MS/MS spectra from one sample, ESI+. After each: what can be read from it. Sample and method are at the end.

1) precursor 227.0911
93.0696 [3]
97.0281 [4]
103.0539 [3]
107.0491 [3]
121.0646 [10] C8H9O+ (loss of C3H6O4)
131.0490 [7] C9H7O+ (loss of C2H8O4)
133.0281 [4]
137.0594 [7] C8H9O2+ (loss of C3H6O3)
140.0465 [3]
149.0595 [18] C9H9O2+ (loss of C2H6O3)
159.0438 [6] C10H7O2+ (loss of CH8O3)
167.0699 [100] C9H11O3+ (loss of C2H4O2)
168.0734 [6]
177.0543 [35] C10H9O3+ (loss of CH6O2)
209.0801 [5] C11H13O4+ (loss of H2O)
Interpretation: Likely formula C11H14O5 ([M+H]+, ion C11H15O5+). (p = 0.98). Eluted at 1.9 min.

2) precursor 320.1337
85.0283 [9] C4H5O2+
92.9107 [5]
97.0286 [6] C5H5O2+
109.0284 [95] C6H5O2+
117.1563 [4]
119.1256 [4]
130.9789 [5]
141.0547 [88] C7H9O3+ (loss of C6H13NO5)
149.0600 [9] C9H9O2+ (loss of C4H13NO6)
153.0540 [4] C8H9O3+ (loss of C5H13NO5)
161.0596 [54] C10H9O2+ (loss of C3H13NO6)
167.0702 [37] C9H11O3+ (loss of C4H11NO5)
168.0736 [5]
175.0752 [14] C11H11O2+ (loss of C2H11NO6)
177.0545 [37] C10H9O3+ (loss of C3H13NO5)
179.0700 [19] C10H11O3+ (loss of C3H11NO5)
203.0701 [100] C12H11O3+ (loss of CH11NO5)
221.0807 [68] C12H13O4+ (loss of CH9NO4)
Interpretation: Ion formula C13H22NO8+; adduct and structure open. (p = 0.99). Eluted at 2.0 min.

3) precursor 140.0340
94.0286 [6] C5H4NO+ (loss of CH2O2)
112.0391 [55] C5H6NO2+ (loss of CO)
113.0425 [2]
122.0234 [38] C6H4NO2+ (loss of H2O)
123.0269 [2]
140.0340 [100] C6H6NO3+ (precursor)
Interpretation: Ion formula C6H6NO3+; adduct and structure open. (p = 1.00). Eluted at 2.0 min.

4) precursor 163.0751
55.0544 [6] C4H7+ (loss of C6H4O2)
57.0701 [9]
84.9596 [13]
85.0282 [7] C4H5O2+ (loss of C6H6)
89.0597 [12]
99.0440 [5] C5H7O2+ (loss of C5H4)
101.9645 [5]
103.0389 [4]
105.0334 [29] C7H5O+ (loss of C3H6O)
117.0697 [10] C9H9+ (loss of CH2O2)
119.9747 [4]
121.0648 [16] C8H9O+ (loss of C2H2O)
127.0389 [5]
145.0647 [100] C10H9O+ (loss of H2O)
146.0687 [9]
163.0752 [31] C10H11O2+ (precursor)
Interpretation: Ion formula C10H11O2+; adduct and structure open. Possibly formed in the source. (p = 1.00). Eluted at 2.1 min.

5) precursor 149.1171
59.0493 [50] C3H7O+ (loss of C4H10O2)
65.0384 [4]
73.0646 [100] C4H9O+ (loss of C3H8O2)
74.0678 [4]
84.9595 [4]
87.0439 [5] C4H7O2+ (loss of C3H10O)
89.9398 [5]
104.0085 [9]
105.0330 [6]
113.9400 [4]
113.9631 [4]
121.0281 [22]
122.0191 [7]
130.9662 [10]
131.0489 [5]
132.0033 [20]
Interpretation: Likely formula C7H16O3 ([M+H]+, ion C7H17O3+). (p = 0.98). Eluted at 2.0 min.

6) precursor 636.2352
61.0285 [11] C2H5O2+
69.0336 [8] C4H5O+
71.0490 [22] C4H7O+
83.0487 [8] C5H7O+
85.0283 [100] C4H5O2+
90.0430 [5]
91.0388 [10] C3H7O3+
97.0282 [53] C5H5O2+
103.0393 [7] C4H7O3+
103.1215 [5]
111.0439 [10] C6H7O2+
112.9216 [5]
115.0388 [31] C5H7O3+
122.0574 [5]
125.0231 [9] C6H5O3+
127.0386 [13] C6H7O3+
129.0542 [22] C6H9O3+
143.0335 [11] C6H7O4+
145.0497 [10] C6H9O4+
163.0592 [10] C6H11O5+
563.7072 [6]
Interpretation: Likely formula C23H38O19 ([M+NH4]+, ion C23H42NO19+). (p = 0.99). Eluted at 2.0 min.

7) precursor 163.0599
57.0701 [8] C4H9+ (loss of C2H2O5)
71.0489 [4] C4H7O+ (loss of C2H4O4)
81.0333 [10] C5H5O+ (loss of CH6O4)
84.9595 [8]
85.0282 [100] C4H5O2+ (loss of C2H6O3)
86.0316 [3]
89.0594 [11] C4H9O2+ (loss of C2H2O3)
99.0439 [93] C5H7O2+ (loss of CH2O2 + H2O)
100.0471 [5]
101.9643 [4]
103.0387 [73] C4H7O3+ (loss of C2H4O2)
104.0420 [4]
105.0333 [21]
109.0283 [11] C6H5O2+ (loss of 3 H2O)
117.0696 [8]
121.0647 [11]
127.0387 [84] C6H7O3+ (loss of 2 H2O)
128.0421 [4]
145.0645 [82]
146.0680 [9]
Interpretation: Ion formula C6H11O5+; adduct and structure open. (p = 1.00). Eluted at 1.9 min.

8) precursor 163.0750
57.0700 [6]
71.0488 [5] C4H7O+ (loss of C6H4O)
73.0282 [4] C3H5O2+ (loss of C7H6)
81.0333 [6] C5H5O+ (loss of C5H6O)
84.9595 [11]
85.0283 [96] C4H5O2+ (loss of C6H6)
89.0596 [10]
99.0439 [78] C5H7O2+ (loss of C5H4)
101.9644 [6]
103.0388 [67]
105.0333 [26] C7H5O+ (loss of C3H6O)
109.0284 [8] C6H5O2+ (loss of C4H6)
117.0697 [11] C9H9+ (loss of CH2O2)
121.0647 [15] C8H9O+ (loss of C2H2O)
127.0387 [77]
128.0423 [6]
131.0490 [4]
145.0645 [100] C10H9O+ (loss of H2O)
146.0682 [9]
163.0751 [26] C10H11O2+ (precursor)
Interpretation: Ion formula C10H11O2+; adduct and structure open. (p = 1.00). Eluted at 1.9 min.

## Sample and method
The study covers: Aspergillaceae sp., Meruliaceae sp.
Acquired on: Q Exactive Plus
Sample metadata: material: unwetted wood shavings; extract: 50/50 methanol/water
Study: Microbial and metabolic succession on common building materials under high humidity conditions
